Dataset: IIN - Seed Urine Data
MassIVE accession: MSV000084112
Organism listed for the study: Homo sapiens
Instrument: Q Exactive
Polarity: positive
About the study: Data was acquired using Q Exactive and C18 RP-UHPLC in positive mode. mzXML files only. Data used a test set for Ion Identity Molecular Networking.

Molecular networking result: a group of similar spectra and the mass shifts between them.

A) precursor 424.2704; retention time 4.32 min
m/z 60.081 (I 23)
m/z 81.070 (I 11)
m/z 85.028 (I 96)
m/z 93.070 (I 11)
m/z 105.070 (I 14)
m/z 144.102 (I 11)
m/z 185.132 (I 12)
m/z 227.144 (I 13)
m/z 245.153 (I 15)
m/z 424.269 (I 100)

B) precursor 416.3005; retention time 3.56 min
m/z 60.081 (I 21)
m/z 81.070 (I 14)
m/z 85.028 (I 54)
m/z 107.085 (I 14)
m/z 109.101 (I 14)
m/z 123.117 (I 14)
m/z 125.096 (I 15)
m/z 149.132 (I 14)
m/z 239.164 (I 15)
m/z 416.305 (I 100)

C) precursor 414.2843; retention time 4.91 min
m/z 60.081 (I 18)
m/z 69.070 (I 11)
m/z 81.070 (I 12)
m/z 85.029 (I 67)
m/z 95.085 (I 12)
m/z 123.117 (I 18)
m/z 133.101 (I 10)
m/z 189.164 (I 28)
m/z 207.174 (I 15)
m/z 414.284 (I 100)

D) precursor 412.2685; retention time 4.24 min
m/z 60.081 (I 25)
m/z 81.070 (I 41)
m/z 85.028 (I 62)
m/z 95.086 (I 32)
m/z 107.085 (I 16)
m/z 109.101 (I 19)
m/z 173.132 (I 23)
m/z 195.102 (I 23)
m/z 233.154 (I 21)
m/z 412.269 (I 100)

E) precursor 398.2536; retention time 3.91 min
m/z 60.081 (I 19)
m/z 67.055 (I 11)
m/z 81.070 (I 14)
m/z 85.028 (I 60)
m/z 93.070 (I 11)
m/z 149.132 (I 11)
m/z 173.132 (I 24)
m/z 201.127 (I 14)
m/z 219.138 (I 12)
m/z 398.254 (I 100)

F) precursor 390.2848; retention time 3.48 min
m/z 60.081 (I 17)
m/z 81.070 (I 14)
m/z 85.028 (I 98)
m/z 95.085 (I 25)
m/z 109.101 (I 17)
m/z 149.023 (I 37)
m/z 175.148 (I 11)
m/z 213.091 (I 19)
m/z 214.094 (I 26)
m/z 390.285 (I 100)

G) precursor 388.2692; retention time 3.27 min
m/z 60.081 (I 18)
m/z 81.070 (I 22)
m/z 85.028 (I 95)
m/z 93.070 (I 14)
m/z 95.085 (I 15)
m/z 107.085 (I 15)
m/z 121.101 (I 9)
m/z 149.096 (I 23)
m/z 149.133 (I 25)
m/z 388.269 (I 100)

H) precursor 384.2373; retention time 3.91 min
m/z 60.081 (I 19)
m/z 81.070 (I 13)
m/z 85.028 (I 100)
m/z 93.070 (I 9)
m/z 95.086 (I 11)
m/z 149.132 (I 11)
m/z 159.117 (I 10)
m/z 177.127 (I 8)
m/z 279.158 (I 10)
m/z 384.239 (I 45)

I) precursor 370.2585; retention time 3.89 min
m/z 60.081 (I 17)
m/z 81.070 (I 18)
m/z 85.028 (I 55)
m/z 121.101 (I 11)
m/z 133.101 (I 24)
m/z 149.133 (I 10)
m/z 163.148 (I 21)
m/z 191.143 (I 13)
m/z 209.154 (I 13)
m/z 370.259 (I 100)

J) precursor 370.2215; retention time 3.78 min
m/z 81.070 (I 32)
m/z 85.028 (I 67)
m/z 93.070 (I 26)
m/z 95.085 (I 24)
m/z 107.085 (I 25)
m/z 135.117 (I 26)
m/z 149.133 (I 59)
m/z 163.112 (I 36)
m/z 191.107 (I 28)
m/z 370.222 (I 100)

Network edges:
G = H +H4 (4.032)
G = I +H2O (18.011)
A = G +C3 (36.001)
D = G +C2 (23.999)
G = J +CH6 (18.048)
B = G +C2H4 (28.031)
F = G +H2 (2.016)
E = H +CH2 (14.016)
C = H +C2H6 (30.047)

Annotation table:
G: Lipid: CAR 13:1;O2 (C20H37NO6, [M+H]+). The places of the oxygens and of any double bond are not determined.
H: CAR 13:3;O2, C20H33NO6, [M+H]+; acylcarnitine by its class-specific fragments.
I: [M+H]+ of CAR 13:2;O, C20H35NO5 (rule-based lipid annotation).
A: CAR 16:4;O2, C23H37NO6, [M+H]+; acylcarnitine by its class-specific fragments.
D: Lipid: CAR 15:3;O2 (C22H37NO6, [M+H]+). The places of the oxygens and of any double bond are not determined.
J: acylcarnitine; CAR 12:3;O2; C19H31NO6; [M+H]+. Only the carbons, unsaturation and extra oxygens of the chain are known.
B: CAR 15:1;O2, C22H41NO6, [M+H]+; acylcarnitine by its class-specific fragments.
F: Level 3: CAR 13:0;O2 | C20H39NO6 | [M+H]+. The places of the oxygens and of any double bond are not determined.
E: Lipid: CAR 14:3;O2 (C21H35NO6, [M+H]+).
C: Level 3: CAR 15:2;O2 | C22H39NO6 | [M+H]+.
